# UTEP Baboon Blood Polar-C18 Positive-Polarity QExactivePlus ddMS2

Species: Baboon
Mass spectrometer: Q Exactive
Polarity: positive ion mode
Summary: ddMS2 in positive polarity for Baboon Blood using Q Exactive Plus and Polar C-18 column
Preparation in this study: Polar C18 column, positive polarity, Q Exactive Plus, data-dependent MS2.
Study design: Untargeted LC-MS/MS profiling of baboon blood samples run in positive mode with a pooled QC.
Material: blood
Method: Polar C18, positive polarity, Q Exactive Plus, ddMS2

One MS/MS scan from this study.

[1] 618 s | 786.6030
50-100%	184.0734 [C5H15NO4P+]
20-50%	89.0597
5-20%	59.0494 [C3H7O+], 86.0964 [C5H12N+], 133.0860, 103.0754 [C5H11O2+]
0-5%	185.0770, 147.1017 [C7H15O3+], 87.0441, 124.9999, 101.0598, 191.1280, 73.0285, 177.1124
-> Lipid: PC 36:2 (C44H84NO8P, [M+H]+).
